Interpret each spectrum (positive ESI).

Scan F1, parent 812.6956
mz 98.992 abund 40 | mz 99.058 abund 35 | mz 184.073 abund 999 | mz 185.077 abund 60 | mz 252.268 abund 85 [C17H34N+] | mz 264.268 abund 706 [C18H34N+] | mz 273.227 abund 52 | mz 282.279 abund 108 [C18H36NO+] | mz 298.033 abund 41 | mz 351.679 abund 37 | mz 363.294 abund 36 | mz 364.298 abund 35 | mz 375.662 abund 43 | mz 632.631 abund 54 [C42H82NO2+] | mz 658.042 abund 37 | mz 670.115 abund 37 | mz 736.582 abund 36
Annotation: Fragments are those of a hexosylceramide. Mass fits HexCer 18:1;O2/24:0, C48H93NO8, as [M+H]+. Double-bond positions are not determined. Retention 24.2 min.

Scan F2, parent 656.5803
mz 95.085 abund 54 [C7H11+] | mz 97.101 abund 21 | mz 109.101 abund 47 [C8H13+] | mz 123.117 abund 30 | mz 239.237 abund 107 [C16H31O+] | mz 383.316 abund 999 [C23H43O4+] | mz 439.379 abund 21 | mz 551.503 abund 351 [C35H67O4+]
Annotation: C39H78NO6+; most likely C39H74O6 as [M+NH4]+. No structure assigned. Retention 24.5 min.

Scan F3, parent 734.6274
mz 95.085 abund 139 [C7H11+] | mz 97.101 abund 152 [C7H13+] | mz 109.101 abund 103 [C8H13+] | mz 121.101 abund 44 [C9H13+] | mz 123.117 abund 85 [C9H15+] | mz 125.096 abund 50 [C8H13O+] | mz 135.117 abund 43 [C10H15+] | mz 137.133 abund 43 [C10H17+] | mz 239.237 abund 90 [C16H31O+] | mz 263.237 abund 115 [C18H31O+] | mz 313.274 abund 48 [C19H37O3+] | mz 437.363 abund 411 [C27H49O4+] | mz 438.366 abund 98 | mz 461.363 abund 505 [C29H49O4+] | mz 462.366 abund 119 | mz 463.378 abund 40 [C29H51O4+] | mz 575.504 abund 999 [C37H67O4+] | mz 576.507 abund 324
Annotation: [M+NH4]+ of TG 42:3, C45H80O6 (rule-based lipid annotation). Retention 24.9 min.

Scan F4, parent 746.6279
mz 95.085 abund 62 [C7H11+] | mz 97.101 abund 21 | mz 109.101 abund 51 [C8H13+] | mz 119.086 abund 26 | mz 123.117 abund 34 | mz 137.133 abund 22 | mz 161.133 abund 762 [C12H17+] | mz 162.136 abund 37 | mz 211.206 abund 77 [C14H27O+] | mz 239.237 abund 56 [C16H31O+] | mz 473.363 abund 395 [C30H49O4+] | mz 474.366 abund 52 | mz 501.395 abund 305 [C32H53O4+] | mz 502.398 abund 46 | mz 523.472 abund 999 [C33H63O4+] | mz 524.476 abund 148
Annotation: C46H84NO6+; most likely C46H80O6 as [M+NH4]+. No structure assigned. Likely class: Glycerolipids. Retention 25.2 min.
Candidates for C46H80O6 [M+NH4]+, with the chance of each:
CCCCCCCCCCCCCCCC(=O)OCC(COC(=O)CCCCCCCCCCCCC)OC(=O)C(C)c1ccc(CC(C)C)cc1 (in silico) 0.15
CCCCCCCCCCCCCCCC(=O)OCC(COC(=O)C(C)c1ccc(CC(C)C)cc1)OC(=O)CCCCCCCCCCCCC (in silico) 0.04
something else 0.81

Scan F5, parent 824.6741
mz 95.085 abund 71 [C7H11+] | mz 97.101 abund 25 | mz 105.070 abund 24 | mz 109.101 abund 52 [C8H13+] | mz 119.085 abund 52 [C9H11+] | mz 121.101 abund 48 [C9H13+] | mz 123.117 abund 38 | mz 135.117 abund 47 [C10H15+] | mz 149.132 abund 31 | mz 161.132 abund 999 [C12H17+] | mz 247.242 abund 23 | mz 263.237 abund 65 [C18H31O+] | mz 265.252 abund 80 [C18H33O+] | mz 339.289 abund 27 | mz 525.393 abund 319 [C34H53O4+] | mz 527.409 abund 321 [C34H55O4+] | mz 601.519 abund 807 [C39H69O4+] | mz 602.522 abund 36
Annotation: Ion formula probably C52H90NO6+. Retention 25.4 min.

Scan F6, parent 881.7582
mz 95.085 abund 182 [C7H11+] | mz 109.101 abund 135 [C8H13+] | mz 121.101 abund 152 [C9H13+] | mz 135.117 abund 155 [C10H15+] | mz 149.133 abund 108 [C11H17+] | mz 261.222 abund 195 [C18H29O+] | mz 265.253 abund 136 [C18H33O+] | mz 317.248 abund 102 [C21H33O2+] | mz 339.290 abund 316 [C21H39O3+] | mz 525.467 abund 294 [C36H61O2+] | mz 543.478 abund 346 [C36H63O3+] | mz 597.488 abund 165 [C39H65O4+] | mz 599.504 abund 999 [C39H67O4+] | mz 600.508 abund 228 | mz 603.536 abund 104 [C39H71O4+] | mz 615.498 abund 99 [C39H67O5+] | mz 617.514 abund 141 [C39H69O5+] | mz 881.758 abund 880 [C57H101O6+ (precursor)]
Annotation: C57H101O6+; most likely C57H100O6 as [M+H]+. No structure assigned. Likely class: Glycerolipids. Retention 25.4 min.

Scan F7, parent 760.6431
mz 91.054 abund 31 | mz 93.070 abund 157 [C7H9+] | mz 95.085 abund 50 [C7H11+] | mz 109.101 abund 50 [C8H13+] | mz 121.101 abund 125 [C9H13+] | mz 123.117 abund 36 | mz 149.096 abund 74 [C10H13O+] | mz 161.132 abund 326 [C12H17+] | mz 184.073 abund 267 | mz 239.237 abund 55 [C16H31O+] | mz 265.252 abund 48 [C18H33O+] | mz 313.274 abund 41 [C19H37O3+] | mz 461.362 abund 148 [C29H49O4+] | mz 487.378 abund 536 [C31H51O4+] | mz 501.394 abund 209 [C32H53O4+] | mz 537.488 abund 793 [C34H65O4+] | mz 575.504 abund 55 [C37H67O4+] | mz 577.519 abund 999 [C37H69O4+]
Annotation: [M+NH4]+ of TG 44:4, C47H82O6 (rule-based lipid annotation). Retention 25.5 min.

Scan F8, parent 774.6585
mz 95.085 abund 86 [C7H11+] | mz 97.101 abund 34 | mz 109.101 abund 71 [C8H13+] | mz 119.085 abund 36 | mz 123.117 abund 46 [C9H15+] | mz 161.132 abund 959 [C12H17+] | mz 239.237 abund 128 [C16H31O+] | mz 313.273 abund 22 | mz 501.394 abund 695 [C32H53O4+] | mz 551.503 abund 999 [C35H67O4+]
Annotation: C48H88NO6+; most likely C48H84O6 as [M+NH4]+. No structure assigned. Likely class: Glycerolipids. Retention 25.9 min.
Candidates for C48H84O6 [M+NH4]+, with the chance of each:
CCCCCCCCCCCCCCCC(=O)OCC(COC(=O)CCCCCCCCCCCCCCC)OC(=O)C(C)c1ccc(CC(C)C)cc1 0.30
CCCCCCCCCCCCCCCC(=O)OCC(COC(=O)C(C)c1ccc(CC(C)C)cc1)OC(=O)CCCCCCCCCCCCCCC (in silico) 0.03
something else 0.67

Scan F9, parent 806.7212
mz 95.085 abund 305 [C7H11+] | mz 97.101 abund 106 [C7H13+] | mz 109.101 abund 258 [C8H13+] | mz 121.101 abund 140 [C9H13+] | mz 123.117 abund 173 [C9H15+] | mz 211.206 abund 123 [C14H27O+] | mz 225.221 abund 109 [C15H29O+] | mz 263.237 abund 132 [C18H31O+] | mz 507.440 abund 234 [C32H59O4+] | mz 509.456 abund 999 [C32H61O4+] | mz 521.456 abund 229 [C33H61O4+] | mz 533.456 abund 480 [C34H61O4+] | mz 535.471 abund 351 [C34H63O4+] | mz 547.472 abund 814 [C35H63O4+] | mz 549.487 abund 148 [C35H65O4+] | mz 561.488 abund 765 [C36H65O4+] | mz 563.503 abund 171 [C36H67O4+] | mz 575.503 abund 187 [C37H67O4+]
Annotation: triacylglycerol; TG 47:2; C50H92O6; [M+NH4]+. Retention 26.8 min.

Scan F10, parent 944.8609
mz 95.085 abund 396 [C7H11+] | mz 97.101 abund 155 [C7H13+] | mz 109.101 abund 295 [C8H13+] | mz 111.117 abund 104 [C8H15+] | mz 121.101 abund 162 [C9H13+] | mz 123.117 abund 187 [C9H15+] | mz 135.117 abund 162 [C10H15+] | mz 137.132 abund 101 [C10H17+] | mz 149.132 abund 105 [C11H17+] | mz 263.237 abund 201 [C18H31O+] | mz 265.252 abund 197 [C18H33O+] | mz 601.519 abund 764 [C39H69O4+] | mz 602.522 abund 778 | mz 645.581 abund 699 [C42H77O4+] | mz 646.584 abund 819 | mz 647.597 abund 840 [C42H79O4+] | mz 648.600 abund 999 | mz 672.600 abund 94
Annotation: [M+NH4]+ of TG 57:3, C60H110O6 (rule-based lipid annotation). Retention 28.9 min.

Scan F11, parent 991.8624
mz 95.085 abund 13 [C7H11+] | mz 109.101 abund 10 [C8H13+] | mz 263.237 abund 10 [C18H31O+] | mz 265.253 abund 12 [C18H33O+] | mz 303.229 abund 10 [C18H32NaO2+] | mz 601.519 abund 99 [C39H69O4+] | mz 602.523 abund 37 | mz 623.502 abund 154 [C39H68NaO4+] | mz 624.504 abund 57 | mz 687.629 abund 82 | mz 688.632 abund 38 | mz 689.644 abund 88 | mz 690.649 abund 37 | mz 709.610 abund 110 | mz 710.614 abund 47 | mz 711.626 abund 98 | mz 712.630 abund 40 | mz 991.867 abund 999 [C63H116NaO6+ (precursor)]
Annotation: C63H116NaO6+; most likely C63H116O6 as [M+Na]+. No structure assigned. Likely class: Glycerolipids. Retention 30.1 min.

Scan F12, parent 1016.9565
mz 95.085 abund 340 [C7H11+] | mz 97.101 abund 182 [C7H13+] | mz 109.101 abund 273 [C8H13+] | mz 121.101 abund 140 [C9H13+] | mz 123.117 abund 164 [C9H15+] | mz 135.117 abund 146 [C10H15+] | mz 265.253 abund 239 [C18H33O+] | mz 603.534 abund 679 [C39H71O4+] | mz 604.538 abund 423 | mz 631.566 abund 175 [C41H75O4+] | mz 632.570 abund 133 | mz 659.597 abund 640 [C43H79O4+] | mz 660.600 abund 478 | mz 687.628 abund 144 [C45H83O4+] | mz 717.675 abund 999 [C47H89O4+] | mz 718.679 abund 837 | mz 719.690 abund 498 [C47H91O4+] | mz 720.695 abund 404
Annotation: Lipid: TG 62:2 (C65H122O6, [M+NH4]+). Sum composition; the individual chains are not resolved. Retention 32.0 min.

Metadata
Organism: Homo sapiens
Run details: extract: modified Folch chloroform/methanol; method: LC-MS positive mode, Orbitrap Velos, CSH column; material: plasma
Project: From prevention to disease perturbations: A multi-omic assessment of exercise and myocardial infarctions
